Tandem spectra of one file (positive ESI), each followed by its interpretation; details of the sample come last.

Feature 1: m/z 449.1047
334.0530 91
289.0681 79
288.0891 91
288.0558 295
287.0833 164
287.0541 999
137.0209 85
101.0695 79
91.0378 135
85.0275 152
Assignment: The ion is C21H21O11+. Class: Flavonoids. Retention 463 s.
Peaks:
85.0275 C4H5O2+
287.0541 C15H11O6+

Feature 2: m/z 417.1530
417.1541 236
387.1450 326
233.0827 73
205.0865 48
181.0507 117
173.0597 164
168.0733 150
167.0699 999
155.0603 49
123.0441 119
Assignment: The ion is C22H25O8+. Retention 390 s.
Peaks:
123.0441 C7H7O2+
167.0699 C9H11O3+
173.0597 C11H9O2+
205.0865 C12H13O3+
387.1450 C21H23O7+ loss of CH2O
417.1541 precursor
Chance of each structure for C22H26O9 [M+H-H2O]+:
34% Ciwujiatone, COc1cc(C(=O)C2COC(c3cc(OC)c(O)c(OC)c3)C2CO)cc(OC)c1O
66% not listed

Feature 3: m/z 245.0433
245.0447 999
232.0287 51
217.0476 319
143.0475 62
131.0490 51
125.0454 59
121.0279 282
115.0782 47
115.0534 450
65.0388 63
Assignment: The ion is C13H9O5+. Possibly formed in the source. Retention 412 s.
Peaks:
65.0388 C5H5+
115.0534 C9H7+
121.0279 C7H5O2+
131.0490 C9H7O+
245.0447 precursor

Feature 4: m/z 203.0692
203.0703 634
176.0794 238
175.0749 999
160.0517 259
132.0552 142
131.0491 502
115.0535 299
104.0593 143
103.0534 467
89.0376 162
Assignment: The ion is C12H11O3+. Retention 451 s.
Peaks:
89.0376 C7H5+
103.0534 C8H7+
115.0535 C9H7+ loss of C3H4O3
131.0491 C9H7O+ loss of C3H4O2
160.0517 C10H8O2+•
175.0749 C11H11O2+ loss of CO
203.0703 precursor

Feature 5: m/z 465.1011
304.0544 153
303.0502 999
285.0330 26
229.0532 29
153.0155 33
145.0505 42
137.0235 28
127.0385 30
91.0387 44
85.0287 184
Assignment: The ion is C21H21O12+. Class: Flavonoids. Retention 425 s.
Peaks:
85.0287 C4H5O2+
91.0387 C3H7O3+
303.0502 C15H11O7+

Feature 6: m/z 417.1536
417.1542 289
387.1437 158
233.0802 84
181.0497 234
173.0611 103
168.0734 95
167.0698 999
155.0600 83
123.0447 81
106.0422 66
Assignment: The ion is C22H25O8+. Retention 391 s.
Peaks:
123.0447 C7H7O2+
167.0698 C9H11O3+
181.0497 C9H9O4+
233.0802 C13H13O4+
387.1437 C21H23O7+ loss of CH2O
417.1542 precursor
Chance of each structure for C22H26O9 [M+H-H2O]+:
34% Ciwujiatone, COc1cc(C(=O)C2COC(c3cc(OC)c(O)c(OC)c3)C2CO)cc(OC)c1O
66% not listed

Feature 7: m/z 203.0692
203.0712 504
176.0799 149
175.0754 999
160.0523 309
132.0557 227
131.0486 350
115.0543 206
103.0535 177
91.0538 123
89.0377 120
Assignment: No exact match. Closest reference: 3,4-Dimethoxycinnamic acid, COc1ccc(C=CC(=O)O)cc1OC ([M+H-H2O]+ 191.0703), shifted by +12.0000 (+C). That gives C12H11O3+. The link is tentative. Retention 452 s.
Peaks:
89.0377 C7H5+
91.0538 C7H7+
103.0535 C8H7+
115.0543 C9H7+ loss of C3H4O3
131.0486 C9H7O+ loss of C3H4O2
160.0523 C10H8O2+•
175.0754 C11H11O2+ loss of CO
203.0712 precursor

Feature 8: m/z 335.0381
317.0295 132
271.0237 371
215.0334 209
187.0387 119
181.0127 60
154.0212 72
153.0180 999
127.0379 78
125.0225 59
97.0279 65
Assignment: Ion C15H11O9+, likely [M+H]+ of C15H10O9; structure open. Retention 387 s.
Peaks:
97.0279 C5H5O2+
125.0225 C6H5O3+
153.0180 C7H5O4+
181.0127 C8H5O5+
187.0387 C11H7O3+
215.0334 C12H7O4+
317.0295 C15H9O8+ loss of H2O

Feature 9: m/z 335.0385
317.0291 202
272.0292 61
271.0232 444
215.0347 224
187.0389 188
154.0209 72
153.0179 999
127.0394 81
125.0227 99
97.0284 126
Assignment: Ion C15H11O9+, likely [M+H]+ of C15H10O9; structure open. Retention 383 s.
Peaks:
97.0284 C5H5O2+
125.0227 C6H5O3+
153.0179 C7H5O4+
187.0389 C11H7O3+
215.0347 C12H7O4+
317.0291 C15H9O8+ loss of H2O

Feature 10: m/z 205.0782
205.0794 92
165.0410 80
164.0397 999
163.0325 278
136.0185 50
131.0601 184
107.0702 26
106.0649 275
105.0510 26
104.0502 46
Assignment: Ion C11H13N2S+, likely [M+H]+ of C11H12N2S; structure open. Retention 395 s.
Peaks:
104.0502 C7H6N+
106.0649 C7H8N+ loss of C4H5NS
131.0601 C8H7N2+ loss of C3H6S
163.0325 C8H7N2S+ loss of C3H6
164.0397 C8H8N2S+•
205.0794 precursor
Chance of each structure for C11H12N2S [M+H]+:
38% 6-methyl-2-prop-2-enylsulfanyl-1H-benzimidazole, C=CCSc1nc2ccc(C)cc2[nH]1
4% 4-methyl-2-prop-2-enylsulfanyl-1H-benzimidazole, C=CCSc1nc2c(C)cccc2[nH]1
58% not listed

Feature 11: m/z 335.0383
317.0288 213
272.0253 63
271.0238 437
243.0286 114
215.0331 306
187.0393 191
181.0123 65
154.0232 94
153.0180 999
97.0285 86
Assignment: The ion is C15H11O9+. Retention 384 s.
Peaks:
97.0285 C5H5O2+
153.0180 C7H5O4+
181.0123 C8H5O5+
187.0393 C11H7O3+
215.0331 C12H7O4+
243.0286 C13H7O5+ loss of C2H4O4
317.0288 C15H9O8+ loss of H2O

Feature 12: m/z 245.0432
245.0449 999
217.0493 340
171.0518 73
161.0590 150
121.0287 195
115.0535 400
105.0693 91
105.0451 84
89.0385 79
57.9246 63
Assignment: The ion is C13H9O5+. Possibly formed in the source. Retention 411 s.
Peaks:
89.0385 C7H5+
115.0535 C9H7+
121.0287 C7H5O2+
161.0590 C10H9O2+ loss of C3O3
217.0493 C12H9O4+ loss of CO
245.0449 precursor

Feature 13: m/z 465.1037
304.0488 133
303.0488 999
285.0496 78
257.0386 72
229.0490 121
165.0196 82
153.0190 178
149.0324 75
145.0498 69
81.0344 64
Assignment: Precursor ion composition C20H14FN8O5+; no structure assigned. Retention 421 s.
Peaks:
229.0490 C13H9O4+

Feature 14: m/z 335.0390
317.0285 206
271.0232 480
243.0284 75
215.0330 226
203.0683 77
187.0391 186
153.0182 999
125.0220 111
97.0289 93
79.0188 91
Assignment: Ion C15H11O9+, likely [M+H]+ of C15H10O9; structure open. Retention 382 s.
Peaks:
97.0289 C5H5O2+
153.0182 C7H5O4+
187.0391 C11H7O3+
215.0330 C12H7O4+
243.0284 C13H7O5+ loss of C2H4O4
317.0285 C15H9O8+ loss of H2O

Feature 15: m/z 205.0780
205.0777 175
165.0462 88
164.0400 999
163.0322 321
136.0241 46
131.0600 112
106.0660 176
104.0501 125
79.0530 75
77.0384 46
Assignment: Ion C11H13N2S+, likely [M+H]+ of C11H12N2S; structure open. Retention 395 s.
Peaks:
77.0384 C6H5+
104.0501 C7H6N+
106.0660 C7H8N+ loss of C4H5NS
131.0600 C8H7N2+ loss of C3H6S
163.0322 C8H7N2S+ loss of C3H6
164.0400 C8H8N2S+•
205.0777 precursor
Chance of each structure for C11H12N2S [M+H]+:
38% 6-methyl-2-prop-2-enylsulfanyl-1H-benzimidazole, C=CCSc1nc2ccc(C)cc2[nH]1
4% 4-methyl-2-prop-2-enylsulfanyl-1H-benzimidazole, C=CCSc1nc2c(C)cccc2[nH]1
58% not listed

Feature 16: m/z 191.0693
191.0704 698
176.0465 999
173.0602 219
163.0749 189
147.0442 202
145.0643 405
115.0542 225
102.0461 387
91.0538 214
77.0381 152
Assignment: The ion is C11H11O3+. Retention 382 s.
Peaks:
77.0381 C6H5+
91.0538 C7H7+
102.0461 C8H6+•
115.0542 C9H7+ loss of C2H4O3
145.0643 C10H9O+ loss of CH2O2
147.0442 C9H7O2+ loss of C2H4O
163.0749 C10H11O2+ loss of CO
173.0602 C11H9O2+ loss of H2O
176.0465 C10H8O3+•
191.0704 precursor

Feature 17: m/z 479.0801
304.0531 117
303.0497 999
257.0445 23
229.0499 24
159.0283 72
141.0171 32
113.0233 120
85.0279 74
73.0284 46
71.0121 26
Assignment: Neutral formula C21H18O13 ([M+H]+); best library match Quercetin-3-O-glucuronide, SMILES O=C(O)C1OC(Oc2c(-c3ccc(O)c(O)c3)oc3cc(O)cc(O)c3c2=O)C(O)C(O)C1O. No standard was run, so an isomer is possible. Compound class: Flavonoids. Retention 428 s.
Peaks:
71.0121 C3H3O2+
73.0284 C3H5O2+
85.0279 C4H5O2+
113.0233 C5H5O3+
159.0283 C6H7O5+
229.0499 C13H9O4+
257.0445 C14H9O5+
303.0497 C15H11O7+

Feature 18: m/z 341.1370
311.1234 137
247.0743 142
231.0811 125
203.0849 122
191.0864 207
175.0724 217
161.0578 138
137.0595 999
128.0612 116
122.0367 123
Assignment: The ion is C20H21O5+. Retention 460 s.
Peaks:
122.0367 C7H6O2+•
128.0612 C10H8+•
137.0595 C8H9O2+
203.0849 C16H11+
231.0811 C17H11O+
247.0743 C17H11O2+ loss of C3H10O3

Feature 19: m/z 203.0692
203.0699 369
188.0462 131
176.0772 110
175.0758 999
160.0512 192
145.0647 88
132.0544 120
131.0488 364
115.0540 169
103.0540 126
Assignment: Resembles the [M+H-H2O]+ spectrum of 3,4-Dimethoxycinnamic acid (COc1ccc(C=CC(=O)O)cc1OC, m/z 191.0703); the precursor differs by +C. Ion formula C12H11O3+. Treat the relationship as a lead only. Retention 453 s.
Peaks:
103.0540 C8H7+
115.0540 C9H7+ loss of C3H4O3
131.0488 C9H7O+ loss of C3H4O2
145.0647 C10H9O+ loss of C2H2O2
160.0512 C10H8O2+•
175.0758 C11H11O2+ loss of CO
188.0462 C11H8O3+•
203.0699 precursor

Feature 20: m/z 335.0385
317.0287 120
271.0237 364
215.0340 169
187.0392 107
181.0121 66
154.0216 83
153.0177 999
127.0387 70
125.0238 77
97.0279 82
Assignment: Ion C15H11O9+, likely [M+H]+ of C15H10O9; structure open. Retention 384 s.
Peaks:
97.0279 C5H5O2+
125.0238 C6H5O3+
153.0177 C7H5O4+
181.0121 C8H5O5+
187.0392 C11H7O3+
215.0340 C12H7O4+
317.0287 C15H9O8+ loss of H2O

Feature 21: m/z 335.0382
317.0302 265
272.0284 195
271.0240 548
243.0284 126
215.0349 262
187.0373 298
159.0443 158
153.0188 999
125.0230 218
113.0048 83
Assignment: Ion C15H11O9+, likely [M+H]+ of C15H10O9; structure open. Retention 400 s.
Peaks:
125.0230 C6H5O3+
153.0188 C7H5O4+
159.0443 C10H7O2+
243.0284 C13H7O5+ loss of C2H4O4
317.0302 C15H9O8+ loss of H2O

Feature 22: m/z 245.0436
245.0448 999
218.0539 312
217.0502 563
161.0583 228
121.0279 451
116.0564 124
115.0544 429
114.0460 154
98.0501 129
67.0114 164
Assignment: The ion is C13H9O5+. Possibly formed in the source. Retention 410 s.
Peaks:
114.0460 C9H6+•
115.0544 C9H7+
121.0279 C7H5O2+
217.0502 C12H9O4+ loss of CO
245.0448 precursor

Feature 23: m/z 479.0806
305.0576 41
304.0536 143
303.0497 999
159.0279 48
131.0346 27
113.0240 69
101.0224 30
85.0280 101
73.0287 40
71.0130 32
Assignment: Quercetin-3-O-glucuronide, C21H18O13, [M+H]+, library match (level 2). SMILES O=C(O)C1OC(Oc2c(-c3ccc(O)c(O)c3)oc3cc(O)cc(O)c3c2=O)C(O)C(O)C1O Stereochemistry is not determined. Compound class: Flavonoids. Retention 427 s.
Peaks:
71.0130 C3H3O2+
73.0287 C3H5O2+
85.0280 C4H5O2+
113.0240 C5H5O3+
131.0346 C5H7O4+
159.0279 C6H7O5+
303.0497 C15H11O7+

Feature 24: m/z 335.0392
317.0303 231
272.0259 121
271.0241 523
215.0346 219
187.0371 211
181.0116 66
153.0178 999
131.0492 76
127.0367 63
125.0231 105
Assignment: Ion C15H11O9+, likely [M+H]+ of C15H10O9; structure open. Retention 383 s.
Peaks:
125.0231 C6H5O3+
131.0492 C9H7O+
153.0178 C7H5O4+
215.0346 C12H7O4+
317.0303 C15H9O8+ loss of H2O

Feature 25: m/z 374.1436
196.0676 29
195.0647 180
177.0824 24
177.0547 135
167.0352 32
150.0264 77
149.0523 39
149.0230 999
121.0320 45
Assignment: Ion C16H24NO9+, likely [M+NH4]+ of C16H20O9; structure open. Class: Organooxygen compounds. Retention 436 s.
Peaks:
149.0230 C8H5O3+
177.0547 C10H9O3+
195.0647 C10H11O4+
Chance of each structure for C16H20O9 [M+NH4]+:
17% CCOC(=O)c1ccccc1C(=O)OC1OC(CO)C(O)C(O)C1O (in silico)
83% not listed

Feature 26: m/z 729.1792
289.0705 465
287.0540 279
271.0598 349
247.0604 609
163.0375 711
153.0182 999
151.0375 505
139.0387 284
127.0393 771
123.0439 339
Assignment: Ion C38H33O15+, likely [M+H]+ of C38H32O15; structure open. Class: Flavonoids. Retention 456 s.
Peaks:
123.0439 C7H7O2+
127.0393 C6H7O3+
139.0387 C7H7O3+
153.0182 C7H5O4+
247.0604 C13H11O5+
271.0598 C15H11O5+
287.0540 C15H11O6+
289.0705 C15H13O6+

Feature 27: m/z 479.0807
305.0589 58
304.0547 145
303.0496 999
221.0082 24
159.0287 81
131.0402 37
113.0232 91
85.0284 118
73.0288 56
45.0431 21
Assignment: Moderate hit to Quercetin-3-O-glucuronide, O=C(O)C1OC(Oc2c(-c3ccc(O)c(O)c3)oc3cc(O)cc(O)c3c2=O)C(O)C(O)C1O; C21H18O13 as [M+H]+. The formula is firmer than the structure. Class: Phenylpropanoids and polyketides > Flavonoids. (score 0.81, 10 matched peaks). Retention 426 s.
Peaks:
73.0288 C3H5O2+
85.0284 C4H5O2+
113.0232 C5H5O3+
159.0287 C6H7O5+
303.0496 C15H11O7+

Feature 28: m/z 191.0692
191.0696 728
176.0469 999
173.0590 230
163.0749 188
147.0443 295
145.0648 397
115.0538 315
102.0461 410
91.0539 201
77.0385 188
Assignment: The ion is C11H11O3+. Retention 383 s.
Peaks:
77.0385 C6H5+
91.0539 C7H7+
102.0461 C8H6+•
115.0538 C9H7+ loss of C2H4O3
145.0648 C10H9O+ loss of CH2O2
147.0443 C9H7O2+ loss of C2H4O
163.0749 C10H11O2+ loss of CO
173.0590 C11H9O2+ loss of H2O
176.0469 C10H8O3+•
191.0696 precursor

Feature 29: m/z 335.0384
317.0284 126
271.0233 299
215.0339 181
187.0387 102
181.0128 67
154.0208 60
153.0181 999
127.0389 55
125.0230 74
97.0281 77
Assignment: Ion C15H11O9+, likely [M+H]+ of C15H10O9; structure open. Retention 388 s.
Peaks:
97.0281 C5H5O2+
125.0230 C6H5O3+
153.0181 C7H5O4+
181.0128 C8H5O5+
187.0387 C11H7O3+
215.0339 C12H7O4+
317.0284 C15H9O8+ loss of H2O

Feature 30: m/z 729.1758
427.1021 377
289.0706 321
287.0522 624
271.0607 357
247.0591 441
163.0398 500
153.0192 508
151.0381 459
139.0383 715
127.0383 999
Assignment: Ion C38H33O15+, likely [M+H]+ of C38H32O15; structure open. Class: Flavonoids. Retention 455 s.
Peaks:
127.0383 C6H7O3+
139.0383 C7H7O3+
151.0381 C8H7O3+
163.0398 C9H7O3+
247.0591 C13H11O5+
271.0607 C15H11O5+
289.0706 C15H13O6+
427.1021 C22H19O9+

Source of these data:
MS platform: Bruker Daltonics maXis series
Run details: run type: pooled QC; method: concentrated injection, positive mode
Data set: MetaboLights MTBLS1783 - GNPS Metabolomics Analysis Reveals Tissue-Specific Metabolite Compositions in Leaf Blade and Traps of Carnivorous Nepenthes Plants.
